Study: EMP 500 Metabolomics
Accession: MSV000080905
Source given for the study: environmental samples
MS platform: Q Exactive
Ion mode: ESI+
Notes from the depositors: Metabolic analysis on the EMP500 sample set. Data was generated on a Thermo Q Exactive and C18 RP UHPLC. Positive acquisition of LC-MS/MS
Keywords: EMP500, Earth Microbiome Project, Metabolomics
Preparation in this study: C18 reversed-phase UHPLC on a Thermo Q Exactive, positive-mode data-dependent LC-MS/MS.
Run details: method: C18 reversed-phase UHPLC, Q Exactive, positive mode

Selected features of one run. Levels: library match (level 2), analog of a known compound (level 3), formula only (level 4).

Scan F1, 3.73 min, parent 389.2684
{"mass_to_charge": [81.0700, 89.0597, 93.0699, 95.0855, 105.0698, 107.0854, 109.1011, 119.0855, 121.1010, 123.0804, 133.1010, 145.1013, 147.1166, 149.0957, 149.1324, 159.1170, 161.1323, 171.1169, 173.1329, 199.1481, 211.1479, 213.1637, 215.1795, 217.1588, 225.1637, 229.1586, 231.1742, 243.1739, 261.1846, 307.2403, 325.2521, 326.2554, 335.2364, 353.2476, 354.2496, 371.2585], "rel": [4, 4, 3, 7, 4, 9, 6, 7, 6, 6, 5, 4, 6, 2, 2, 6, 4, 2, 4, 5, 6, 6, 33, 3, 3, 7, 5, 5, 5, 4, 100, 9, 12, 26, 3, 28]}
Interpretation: Composition C24H37O4+; not identified further. Estimated probability 1.00.
Annotated peaks: 81.0700 C6H9+; 95.0855 C7H11+; 107.0854 C8H11+; 109.1011 C8H13+; 119.0855 C9H11+; 121.1010 C9H13+; 123.0804 C8H11O+; 133.1010 C10H13+; 145.1013 C11H13+; 147.1166 C11H15+; 159.1170 C12H15+; 161.1323 C12H17+; 173.1329 C13H17+; 199.1481 C15H19+; 211.1479 C16H19+; 213.1637 C16H21+; 215.1795 C16H23+; 229.1586 C16H21O+; 231.1742 C16H23O+; 243.1739 C17H23O+; 261.1846 C17H25O2+; 325.2521 C23H33O+ loss of CH2O2 + H2O; 335.2364 C24H31O+ loss of 3 H2O; 353.2476 C24H33O2+ loss of 2 H2O; 371.2585 C24H35O3+ loss of H2O

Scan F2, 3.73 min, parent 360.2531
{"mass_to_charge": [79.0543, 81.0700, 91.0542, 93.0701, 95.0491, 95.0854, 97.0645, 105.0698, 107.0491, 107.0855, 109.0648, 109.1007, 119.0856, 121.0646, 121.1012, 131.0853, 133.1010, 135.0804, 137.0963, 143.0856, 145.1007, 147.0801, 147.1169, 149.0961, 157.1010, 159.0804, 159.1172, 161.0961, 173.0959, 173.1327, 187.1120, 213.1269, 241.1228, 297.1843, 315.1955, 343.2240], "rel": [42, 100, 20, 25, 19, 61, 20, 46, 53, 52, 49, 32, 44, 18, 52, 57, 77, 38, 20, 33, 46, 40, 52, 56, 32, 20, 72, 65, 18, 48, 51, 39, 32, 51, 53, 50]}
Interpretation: Composition C22H34NO3+; not identified further. Estimated probability 0.99.
Annotated peaks: 79.0543 C6H7+; 81.0700 C6H9+; 91.0542 C7H7+; 93.0701 C7H9+; 95.0491 C6H7O+; 95.0854 C7H11+; 97.0645 C6H9O+; 105.0698 C8H9+; 107.0491 C7H7O+; 107.0855 C8H11+; 109.0648 C7H9O+; 109.1007 C8H13+; 119.0856 C9H11+; 121.0646 C8H9O+; 121.1012 C9H13+; 131.0853 C10H11+; 133.1010 C10H13+; 135.0804 C9H11O+; 137.0963 C9H13O+; 143.0856 C11H11+; 145.1007 C11H13+; 147.0801 C10H11O+; 147.1169 C11H15+; 149.0961 C10H13O+; 157.1010 C12H13+; 159.0804 C11H11O+; 159.1172 C12H15+; 161.0961 C11H13O+; 173.0959 C12H13O+; 173.1327 C13H17+; 187.1120 C13H15O+; 213.1269 C15H17O+; 297.1843 C20H25O2+ loss of C2H9NO; 315.1955 C20H27O3+ loss of C2H7N

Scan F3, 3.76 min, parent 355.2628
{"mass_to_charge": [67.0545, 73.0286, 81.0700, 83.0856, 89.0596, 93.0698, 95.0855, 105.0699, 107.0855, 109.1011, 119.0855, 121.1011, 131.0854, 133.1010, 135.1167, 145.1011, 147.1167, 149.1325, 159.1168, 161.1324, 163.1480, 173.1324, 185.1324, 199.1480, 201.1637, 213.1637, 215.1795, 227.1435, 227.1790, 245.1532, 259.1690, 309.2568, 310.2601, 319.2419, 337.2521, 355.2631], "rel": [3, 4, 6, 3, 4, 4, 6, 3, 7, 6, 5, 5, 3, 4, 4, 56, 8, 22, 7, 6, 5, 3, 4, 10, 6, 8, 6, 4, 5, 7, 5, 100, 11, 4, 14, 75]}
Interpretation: Composition C24H35O2+; not identified further. Estimated probability 1.00.
Annotated peaks: 81.0700 C6H9+; 95.0855 C7H11+; 107.0855 C8H11+; 109.1011 C8H13+; 119.0855 C9H11+; 121.1011 C9H13+; 133.1010 C10H13+; 135.1167 C10H15+; 145.1011 C11H13+; 147.1167 C11H15+; 149.1325 C11H17+; 159.1168 C12H15+; 161.1324 C12H17+; 163.1480 C12H19+; 185.1324 C14H17+; 199.1480 C15H19+; 201.1637 C15H21+; 213.1637 C16H21+; 215.1795 C16H23+; 227.1790 C17H23+; 245.1532 C16H21O2+; 259.1690 C17H23O2+ loss of C7H12; 309.2568 C23H33+ loss of CH2O2; 319.2419 C24H31+ loss of 2 H2O; 337.2521 C24H33O+ loss of H2O; 355.2631 C24H35O2+ precursor

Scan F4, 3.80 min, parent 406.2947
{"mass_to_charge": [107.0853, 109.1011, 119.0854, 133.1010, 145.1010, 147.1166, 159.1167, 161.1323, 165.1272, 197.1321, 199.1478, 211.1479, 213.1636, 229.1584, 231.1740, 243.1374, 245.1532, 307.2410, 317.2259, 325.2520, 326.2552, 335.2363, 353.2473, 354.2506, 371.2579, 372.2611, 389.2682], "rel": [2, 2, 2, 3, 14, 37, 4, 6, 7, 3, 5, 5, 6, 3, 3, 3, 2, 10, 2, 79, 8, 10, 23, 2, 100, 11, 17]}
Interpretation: Composition C24H40NO4+; not identified further. Class: Steroids and steroid derivatives. Estimated probability 1.00.
Annotated peaks: 145.1010 C11H13+; 147.1166 C11H15+; 161.1323 C12H17+; 165.1272 C11H17O+; 199.1478 C15H19+; 211.1479 C16H19+; 213.1636 C16H21+; 307.2410 C23H31+ loss of CH9NO4; 325.2520 C23H33O+ loss of CH7NO3; 335.2363 C24H31O+ loss of H9NO3; 353.2473 C24H33O2+ loss of 2 H2O + NH3; 371.2579 C24H35O3+ loss of H2O + NH3; 389.2682 C24H37O4+ loss of NH3

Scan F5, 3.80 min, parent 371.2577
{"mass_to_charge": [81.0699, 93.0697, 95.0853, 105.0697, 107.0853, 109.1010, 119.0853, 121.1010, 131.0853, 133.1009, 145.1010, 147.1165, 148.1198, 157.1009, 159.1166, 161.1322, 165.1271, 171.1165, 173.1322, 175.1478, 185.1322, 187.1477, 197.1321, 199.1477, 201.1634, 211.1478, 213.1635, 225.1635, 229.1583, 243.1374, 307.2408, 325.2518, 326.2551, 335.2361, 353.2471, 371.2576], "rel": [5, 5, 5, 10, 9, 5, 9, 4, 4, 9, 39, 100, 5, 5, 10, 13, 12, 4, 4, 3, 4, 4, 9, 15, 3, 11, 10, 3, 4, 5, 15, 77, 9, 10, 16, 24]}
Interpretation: Composition C24H35O3+; not identified further. Class: Steroids and steroid derivatives. Estimated probability 1.00. May be an in-source fragment of F4.
Annotated peaks: 81.0699 C6H9+; 93.0697 C7H9+; 95.0853 C7H11+; 105.0697 C8H9+; 107.0853 C8H11+; 109.1010 C8H13+; 119.0853 C9H11+; 121.1010 C9H13+; 133.1009 C10H13+; 145.1010 C11H13+; 147.1165 C11H15+; 157.1009 C12H13+; 159.1166 C12H15+; 161.1322 C12H17+; 165.1271 C11H17O+; 173.1322 C13H17+; 185.1322 C14H17+; 197.1321 C15H17+; 199.1477 C15H19+; 211.1478 C16H19+; 213.1635 C16H21+; 243.1374 C16H19O2+; 307.2408 C23H31+ loss of CH2O2 + H2O; 325.2518 C23H33O+ loss of CH2O2; 335.2361 C24H31O+ loss of 2 H2O; 353.2471 C24H33O2+ loss of H2O; 371.2576 C24H35O3+ precursor

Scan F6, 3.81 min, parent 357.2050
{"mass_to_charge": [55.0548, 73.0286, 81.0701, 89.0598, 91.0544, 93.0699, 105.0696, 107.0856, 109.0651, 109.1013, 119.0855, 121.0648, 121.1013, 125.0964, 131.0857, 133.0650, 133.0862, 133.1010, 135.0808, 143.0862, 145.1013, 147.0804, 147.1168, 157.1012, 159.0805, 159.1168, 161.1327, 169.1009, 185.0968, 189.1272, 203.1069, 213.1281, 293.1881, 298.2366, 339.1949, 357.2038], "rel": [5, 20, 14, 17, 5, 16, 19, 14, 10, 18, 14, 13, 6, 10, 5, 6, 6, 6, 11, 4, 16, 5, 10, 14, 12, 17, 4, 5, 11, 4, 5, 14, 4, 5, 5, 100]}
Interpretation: Composition C22H29O4+; not identified further. Estimated probability 0.93.
Annotated peaks: 55.0548 C4H7+; 73.0286 C3H5O2+; 81.0701 C6H9+; 91.0544 C7H7+; 93.0699 C7H9+; 105.0696 C8H9+; 107.0856 C8H11+; 109.0651 C7H9O+; 109.1013 C8H13+; 119.0855 C9H11+; 121.0648 C8H9O+; 121.1013 C9H13+; 125.0964 C8H13O+; 131.0857 C10H11+; 133.0650 C9H9O+; 133.1010 C10H13+; 135.0808 C9H11O+; 143.0862 C11H11+; 145.1013 C11H13+; 147.0804 C10H11O+; 147.1168 C11H15+; 157.1012 C12H13+; 159.0805 C11H11O+; 159.1168 C12H15+; 161.1327 C12H17+; 169.1009 C13H13+; 185.0968 C13H13O+; 189.1272 C13H17O+; 203.1069 C13H15O2+; 213.1281 C15H17O+; 339.1949 C22H27O3+ loss of H2O; 357.2038 C22H29O4+ precursor

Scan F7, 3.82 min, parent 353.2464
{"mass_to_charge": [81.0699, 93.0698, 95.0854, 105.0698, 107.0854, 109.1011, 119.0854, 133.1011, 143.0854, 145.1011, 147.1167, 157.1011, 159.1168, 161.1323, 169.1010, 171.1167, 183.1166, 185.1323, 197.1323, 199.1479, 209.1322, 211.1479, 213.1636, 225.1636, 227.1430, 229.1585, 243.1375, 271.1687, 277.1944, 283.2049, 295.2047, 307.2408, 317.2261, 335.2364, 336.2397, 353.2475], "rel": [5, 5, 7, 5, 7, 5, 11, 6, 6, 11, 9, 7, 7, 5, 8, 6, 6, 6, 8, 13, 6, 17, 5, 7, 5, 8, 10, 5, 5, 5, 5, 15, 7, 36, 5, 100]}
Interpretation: Composition C24H33O2+; not identified further. Estimated probability 1.00. Co-elutes with F4, which gives this ion as a fragment: possibly formed in the source.
Annotated peaks: 81.0699 C6H9+; 93.0698 C7H9+; 95.0854 C7H11+; 105.0698 C8H9+; 107.0854 C8H11+; 109.1011 C8H13+; 119.0854 C9H11+; 133.1011 C10H13+; 143.0854 C11H11+; 145.1011 C11H13+; 147.1167 C11H15+; 157.1011 C12H13+; 159.1168 C12H15+; 161.1323 C12H17+; 169.1010 C13H13+; 171.1167 C13H15+; 183.1166 C14H15+; 185.1323 C14H17+; 197.1323 C15H17+; 199.1479 C15H19+; 209.1322 C16H17+; 211.1479 C16H19+; 213.1636 C16H21+; 225.1636 C17H21+; 227.1430 C16H19O+; 229.1585 C16H21O+; 243.1375 C16H19O2+; 271.1687 C18H23O2+ loss of C6H10; 277.1944 C21H25+ loss of C3H8O2; 283.2049 C20H27O+ loss of C4H6O; 295.2047 C21H27O+ loss of C3H6O; 307.2408 C23H31+ loss of CH2O2; 317.2261 C24H29+ loss of 2 H2O; 335.2364 C24H31O+ loss of H2O; 353.2475 C24H33O2+ precursor

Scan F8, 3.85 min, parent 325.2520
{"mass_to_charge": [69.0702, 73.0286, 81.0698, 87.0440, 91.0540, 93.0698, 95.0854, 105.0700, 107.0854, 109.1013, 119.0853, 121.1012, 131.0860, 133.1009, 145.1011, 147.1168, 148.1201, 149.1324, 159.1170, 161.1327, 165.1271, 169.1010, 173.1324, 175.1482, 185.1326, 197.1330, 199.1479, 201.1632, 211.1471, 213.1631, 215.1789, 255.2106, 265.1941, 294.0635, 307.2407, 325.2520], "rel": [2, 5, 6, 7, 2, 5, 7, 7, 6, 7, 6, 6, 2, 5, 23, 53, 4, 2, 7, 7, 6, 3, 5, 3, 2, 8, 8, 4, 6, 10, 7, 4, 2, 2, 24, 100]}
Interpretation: Composition C23H33O+; not identified further. Estimated probability 0.99. May be an in-source fragment of F4.
Annotated peaks: 81.0698 C6H9+; 93.0698 C7H9+; 95.0854 C7H11+; 105.0700 C8H9+; 107.0854 C8H11+; 109.1013 C8H13+; 119.0853 C9H11+; 121.1012 C9H13+; 133.1009 C10H13+; 145.1011 C11H13+; 147.1168 C11H15+; 159.1170 C12H15+; 161.1327 C12H17+; 165.1271 C11H17O+; 169.1010 C13H13+; 173.1324 C13H17+; 175.1482 C13H19+; 197.1330 C15H17+; 199.1479 C15H19+; 201.1632 C15H21+; 211.1471 C16H19+; 213.1631 C16H21+; 215.1789 C16H23+; 255.2106 C19H27+ loss of C4H6O; 307.2407 C23H31+ loss of H2O; 325.2520 C23H33O+ precursor

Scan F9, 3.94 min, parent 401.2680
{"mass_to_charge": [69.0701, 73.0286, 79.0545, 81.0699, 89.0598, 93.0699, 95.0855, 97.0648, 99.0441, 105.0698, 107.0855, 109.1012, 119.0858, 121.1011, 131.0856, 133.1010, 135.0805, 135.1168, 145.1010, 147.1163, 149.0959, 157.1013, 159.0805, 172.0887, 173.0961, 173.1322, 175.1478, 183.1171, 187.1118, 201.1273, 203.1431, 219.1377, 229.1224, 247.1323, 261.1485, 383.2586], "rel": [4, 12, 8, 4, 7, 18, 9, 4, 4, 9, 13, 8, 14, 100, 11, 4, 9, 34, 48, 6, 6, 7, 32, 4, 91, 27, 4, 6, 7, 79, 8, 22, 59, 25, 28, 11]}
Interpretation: Composition C25H37O4+; not identified further. Estimated probability 1.00.
Annotated peaks: 69.0701 C5H9+; 73.0286 C3H5O2+; 79.0545 C6H7+; 93.0699 C7H9+; 95.0855 C7H11+; 97.0648 C6H9O+; 99.0441 C5H7O2+; 105.0698 C8H9+; 107.0855 C8H11+; 109.1012 C8H13+; 119.0858 C9H11+; 121.1011 C9H13+; 131.0856 C10H11+; 133.1010 C10H13+; 135.0805 C9H11O+; 135.1168 C10H15+; 145.1010 C11H13+; 147.1163 C11H15+; 149.0959 C10H13O+; 157.1013 C12H13+; 159.0805 C11H11O+; 173.0961 C12H13O+; 173.1322 C13H17+; 175.1478 C13H19+; 183.1171 C14H15+; 187.1118 C13H15O+; 201.1273 C14H17O+; 203.1431 C14H19O+; 219.1377 C14H19O2+; 229.1224 C15H17O2+; 247.1323 C15H19O3+; 261.1485 C16H21O3+; 383.2586 C25H35O3+ loss of H2O

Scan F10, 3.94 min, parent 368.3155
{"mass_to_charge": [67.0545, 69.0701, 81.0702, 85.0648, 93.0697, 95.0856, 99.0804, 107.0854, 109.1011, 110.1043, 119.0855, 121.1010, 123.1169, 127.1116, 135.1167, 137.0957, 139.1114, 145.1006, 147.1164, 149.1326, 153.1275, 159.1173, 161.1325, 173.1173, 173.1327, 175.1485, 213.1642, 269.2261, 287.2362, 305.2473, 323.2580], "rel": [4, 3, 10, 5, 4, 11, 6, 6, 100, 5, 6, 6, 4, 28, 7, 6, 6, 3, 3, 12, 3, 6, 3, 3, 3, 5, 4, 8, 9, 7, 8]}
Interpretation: Ion C22H42NO3+, likely [M+NH4]+ of C22H38O3; structure open. Estimated probability 0.96.
Annotated peaks: 81.0702 C6H9+; 85.0648 C5H9O+; 93.0697 C7H9+; 95.0856 C7H11+; 99.0804 C6H11O+; 107.0854 C8H11+; 109.1011 C8H13+; 119.0855 C9H11+; 121.1010 C9H13+; 127.1116 C8H15O+; 135.1167 C10H15+; 137.0957 C9H13O+; 139.1114 C9H15O+; 149.1326 C11H17+; 159.1173 C12H15+; 175.1485 C13H19+; 269.2261 C20H29+ loss of C2H13NO3; 287.2362 C20H31O+ loss of C2H11NO2; 305.2473 C20H33O2+ loss of C2H9NO; 323.2580 C20H35O3+ loss of C2H7N

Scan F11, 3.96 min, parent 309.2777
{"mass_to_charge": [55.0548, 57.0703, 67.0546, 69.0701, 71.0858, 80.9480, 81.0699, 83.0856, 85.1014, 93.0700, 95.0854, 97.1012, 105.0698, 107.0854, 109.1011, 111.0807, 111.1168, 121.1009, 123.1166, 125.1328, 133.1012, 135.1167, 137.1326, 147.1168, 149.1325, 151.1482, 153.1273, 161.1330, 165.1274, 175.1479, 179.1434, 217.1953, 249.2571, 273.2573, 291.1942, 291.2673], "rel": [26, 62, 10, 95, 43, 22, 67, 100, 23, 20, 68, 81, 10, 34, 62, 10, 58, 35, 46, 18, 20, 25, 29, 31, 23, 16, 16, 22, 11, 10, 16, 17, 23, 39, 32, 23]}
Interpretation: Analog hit: FA 18:2 | [M+H]+ | delta +28.0313 | +C2H4. Ion C20H37O2+, neutral C20H36O2. Most simply C2H4 more (chain two carbons longer, or two methyls), position undetermined. The formula is firmer than the structure.
Annotated peaks: 57.0703 C4H9+; 67.0546 C5H7+; 69.0701 C5H9+; 71.0858 C5H11+; 81.0699 C6H9+; 83.0856 C6H11+; 85.1014 C6H13+; 93.0700 C7H9+; 95.0854 C7H11+; 97.1012 C7H13+; 105.0698 C8H9+; 107.0854 C8H11+; 109.1011 C8H13+; 111.0807 C7H11O+; 111.1168 C8H15+; 121.1009 C9H13+; 123.1166 C9H15+; 125.1328 C9H17+; 133.1012 C10H13+; 135.1167 C10H15+; 137.1326 C10H17+; 147.1168 C11H15+; 149.1325 C11H17+; 151.1482 C11H19+; 153.1273 C10H17O+; 161.1330 C12H17+; 165.1274 C11H17O+; 179.1434 C12H19O+; 249.2571 C18H33+ loss of C2H4O2; 273.2573 C20H33+ loss of 2 H2O; 291.2673 C20H35O+ loss of H2O

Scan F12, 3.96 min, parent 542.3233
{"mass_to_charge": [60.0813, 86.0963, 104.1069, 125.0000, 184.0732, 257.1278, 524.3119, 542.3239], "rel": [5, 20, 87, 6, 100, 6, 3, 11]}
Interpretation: lysophosphatidylcholine; LPC 20:5; C28H48NO7P; [M+H]+.
Annotated peaks: 60.0813 C3H10N+; 86.0963 C5H12N+; 104.1069 C5H14NO+; 125.0000 C2H6O4P+; 184.0732 C5H15NO4P+; 542.3239 C28H49NO7P+ precursor

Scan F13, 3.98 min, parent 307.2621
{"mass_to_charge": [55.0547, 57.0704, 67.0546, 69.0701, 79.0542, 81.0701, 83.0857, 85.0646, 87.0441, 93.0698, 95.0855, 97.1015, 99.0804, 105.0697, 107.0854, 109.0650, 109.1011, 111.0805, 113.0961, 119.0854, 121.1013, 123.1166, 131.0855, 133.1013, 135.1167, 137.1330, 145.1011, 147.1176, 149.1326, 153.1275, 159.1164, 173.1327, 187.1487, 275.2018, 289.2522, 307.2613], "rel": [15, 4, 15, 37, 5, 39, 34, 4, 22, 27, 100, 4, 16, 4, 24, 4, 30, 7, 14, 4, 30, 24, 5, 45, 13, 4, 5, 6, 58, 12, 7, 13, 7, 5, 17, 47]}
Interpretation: Ion C20H35O2+, likely [M+H]+ of C20H34O2; structure open. Estimated probability 0.82.
Annotated peaks: 55.0547 C4H7+; 67.0546 C5H7+; 69.0701 C5H9+; 79.0542 C6H7+; 81.0701 C6H9+; 83.0857 C6H11+; 87.0441 C4H7O2+; 93.0698 C7H9+; 95.0855 C7H11+; 97.1015 C7H13+; 99.0804 C6H11O+; 105.0697 C8H9+; 107.0854 C8H11+; 109.1011 C8H13+; 111.0805 C7H11O+; 113.0961 C7H13O+; 119.0854 C9H11+; 121.1013 C9H13+; 123.1166 C9H15+; 131.0855 C10H11+; 133.1013 C10H13+; 135.1167 C10H15+; 145.1011 C11H13+; 147.1176 C11H15+; 149.1326 C11H17+; 153.1275 C10H17O+; 159.1164 C12H15+; 289.2522 C20H33O+ loss of H2O; 307.2613 C20H35O2+ precursor

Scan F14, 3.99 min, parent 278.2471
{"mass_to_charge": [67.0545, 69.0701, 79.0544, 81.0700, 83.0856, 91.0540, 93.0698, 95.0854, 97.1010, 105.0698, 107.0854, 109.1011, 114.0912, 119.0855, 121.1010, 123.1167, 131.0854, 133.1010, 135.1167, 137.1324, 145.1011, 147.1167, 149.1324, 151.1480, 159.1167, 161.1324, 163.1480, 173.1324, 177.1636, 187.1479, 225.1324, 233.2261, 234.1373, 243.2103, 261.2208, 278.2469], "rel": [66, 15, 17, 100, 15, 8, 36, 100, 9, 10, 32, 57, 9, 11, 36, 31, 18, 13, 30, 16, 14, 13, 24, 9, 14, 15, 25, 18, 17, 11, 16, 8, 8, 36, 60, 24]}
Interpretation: Composition C18H32NO+; not identified further. Class: Fatty Acyls. Estimated probability 0.98.
Annotated peaks: 67.0545 C5H7+; 69.0701 C5H9+; 79.0544 C6H7+; 81.0700 C6H9+; 83.0856 C6H11+; 91.0540 C7H7+; 93.0698 C7H9+; 95.0854 C7H11+; 97.1010 C7H13+; 105.0698 C8H9+; 107.0854 C8H11+; 109.1011 C8H13+; 114.0912 C6H12NO+; 119.0855 C9H11+; 121.1010 C9H13+; 123.1167 C9H15+; 131.0854 C10H11+; 133.1010 C10H13+; 135.1167 C10H15+; 137.1324 C10H17+; 145.1011 C11H13+; 147.1167 C11H15+; 149.1324 C11H17+; 151.1480 C11H19+; 161.1324 C12H17+; 163.1480 C12H19+; 177.1636 C13H21+; 233.2261 C17H29+ loss of CH3NO; 243.2103 C18H27+ loss of H2O + NH3; 261.2208 C18H29O+ loss of NH3; 278.2469 C18H32NO+ precursor

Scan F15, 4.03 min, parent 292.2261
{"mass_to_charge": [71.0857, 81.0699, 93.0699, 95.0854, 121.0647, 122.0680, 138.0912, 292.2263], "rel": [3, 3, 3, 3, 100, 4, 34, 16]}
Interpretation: N-[2-(4-hydroxyphenyl)ethyl]decanamide, C18H29NO2, [M+H]+, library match (level 2). SMILES CCCCCCCCCC(=O)NCCc1ccc(O)cc1. (Benzenoids / Phenols).
Annotated peaks: 71.0857 C5H11+ (*CCCCC); 81.0699 C6H9+; 93.0699 C7H9+; 95.0854 C7H11+; 121.0647 C8H9O+ (*CCc1ccc(O)cc1); 138.0912 C8H12NO+ (*NCCc1ccc(O)cc1); 292.2263 C18H30NO2+ precursor

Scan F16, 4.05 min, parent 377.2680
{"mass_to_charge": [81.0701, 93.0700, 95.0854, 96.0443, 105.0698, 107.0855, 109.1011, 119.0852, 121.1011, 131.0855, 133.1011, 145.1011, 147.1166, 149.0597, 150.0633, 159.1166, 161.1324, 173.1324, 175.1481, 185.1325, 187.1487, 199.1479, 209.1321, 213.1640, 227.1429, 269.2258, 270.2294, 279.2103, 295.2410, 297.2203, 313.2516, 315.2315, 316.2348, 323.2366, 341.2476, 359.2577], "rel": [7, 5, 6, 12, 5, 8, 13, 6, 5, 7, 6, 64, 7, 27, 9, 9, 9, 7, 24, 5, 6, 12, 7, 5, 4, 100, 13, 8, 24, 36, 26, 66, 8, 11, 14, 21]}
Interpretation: Composition C23H37O4+; not identified further. Estimated probability 0.99.
Annotated peaks: 81.0701 C6H9+; 93.0700 C7H9+; 95.0854 C7H11+; 105.0698 C8H9+; 107.0855 C8H11+; 109.1011 C8H13+; 119.0852 C9H11+; 121.1011 C9H13+; 131.0855 C10H11+; 133.1011 C10H13+; 145.1011 C11H13+; 147.1166 C11H15+; 149.0597 C9H9O2+; 159.1166 C12H15+; 161.1324 C12H17+; 173.1324 C13H17+; 175.1481 C13H19+; 185.1325 C14H17+; 187.1487 C14H19+; 199.1479 C15H19+; 213.1640 C16H21+; 269.2258 C20H29+; 279.2103 C21H27+ loss of C2H10O4; 295.2410 C22H31+ loss of CH6O4; 297.2203 C21H29O+ loss of C2H8O3; 313.2516 C22H33O+ loss of CH2O2 + H2O; 315.2315 C21H31O2+ loss of C2H6O2; 323.2366 C23H31O+ loss of 3 H2O; 341.2476 C23H33O2+ loss of 2 H2O; 359.2577 C23H35O3+ loss of H2O

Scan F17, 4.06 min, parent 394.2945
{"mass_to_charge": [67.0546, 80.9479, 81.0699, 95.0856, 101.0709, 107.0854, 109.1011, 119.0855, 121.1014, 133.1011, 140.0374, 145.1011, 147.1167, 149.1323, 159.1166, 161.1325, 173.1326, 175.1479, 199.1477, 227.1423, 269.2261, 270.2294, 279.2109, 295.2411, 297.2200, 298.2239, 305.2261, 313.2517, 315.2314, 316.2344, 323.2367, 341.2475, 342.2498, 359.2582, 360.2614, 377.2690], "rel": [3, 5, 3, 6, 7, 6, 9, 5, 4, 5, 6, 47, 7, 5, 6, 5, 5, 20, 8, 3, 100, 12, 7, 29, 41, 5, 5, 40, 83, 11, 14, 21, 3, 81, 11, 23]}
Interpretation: Ion formula probably C23H40NO4+. Estimated probability 0.84.
Annotated peaks: 95.0856 C7H11+; 107.0854 C8H11+; 109.1011 C8H13+; 119.0855 C9H11+; 121.1014 C9H13+; 133.1011 C10H13+; 145.1011 C11H13+; 147.1167 C11H15+; 149.1323 C11H17+; 159.1166 C12H15+; 161.1325 C12H17+; 173.1326 C13H17+; 175.1479 C13H19+; 199.1477 C15H19+; 269.2261 C20H29+; 279.2109 C21H27+; 295.2411 C22H31+ loss of CH9NO4; 297.2200 C21H29O+ loss of C2H11NO3; 305.2261 C23H29+ loss of H11NO4; 313.2517 C22H33O+ loss of CH7NO3; 315.2314 C21H31O2+ loss of C2H9NO2; 323.2367 C23H31O+ loss of H9NO3; 341.2475 C23H33O2+ loss of 2 H2O + NH3; 359.2582 C23H35O3+ loss of H2O + NH3; 377.2690 C23H37O4+ loss of NH3

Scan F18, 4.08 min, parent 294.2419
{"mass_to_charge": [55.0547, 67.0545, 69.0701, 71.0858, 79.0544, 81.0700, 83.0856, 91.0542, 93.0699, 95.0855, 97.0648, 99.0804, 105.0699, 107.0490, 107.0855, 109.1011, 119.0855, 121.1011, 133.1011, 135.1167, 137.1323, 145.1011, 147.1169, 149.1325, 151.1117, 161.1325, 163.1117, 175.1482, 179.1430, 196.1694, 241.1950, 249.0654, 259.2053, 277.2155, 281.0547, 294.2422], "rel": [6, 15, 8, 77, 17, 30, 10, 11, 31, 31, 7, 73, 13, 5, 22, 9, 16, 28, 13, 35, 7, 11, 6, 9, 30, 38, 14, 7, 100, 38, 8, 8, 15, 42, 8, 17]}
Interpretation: Composition C18H32NO2+; not identified further. Estimated probability 0.99.
Annotated peaks: 55.0547 C4H7+; 67.0545 C5H7+; 69.0701 C5H9+; 71.0858 C5H11+; 79.0544 C6H7+; 81.0700 C6H9+; 83.0856 C6H11+; 91.0542 C7H7+; 93.0699 C7H9+; 95.0855 C7H11+; 97.0648 C6H9O+; 99.0804 C6H11O+; 105.0699 C8H9+; 107.0490 C7H7O+; 107.0855 C8H11+; 109.1011 C8H13+; 119.0855 C9H11+; 121.1011 C9H13+; 133.1011 C10H13+; 135.1167 C10H15+; 137.1323 C10H17+; 145.1011 C11H13+; 147.1169 C11H15+; 149.1325 C11H17+; 151.1117 C10H15O+; 161.1325 C12H17+; 163.1117 C11H15O+; 175.1482 C13H19+; 179.1430 C12H19O+; 196.1694 C12H22NO+ loss of C6H10O; 241.1950 C18H25+ loss of 2 H2O + NH3; 259.2053 C18H27O+ loss of H2O + NH3; 277.2155 C18H29O2+ loss of NH3; 294.2422 C18H32NO2+ precursor
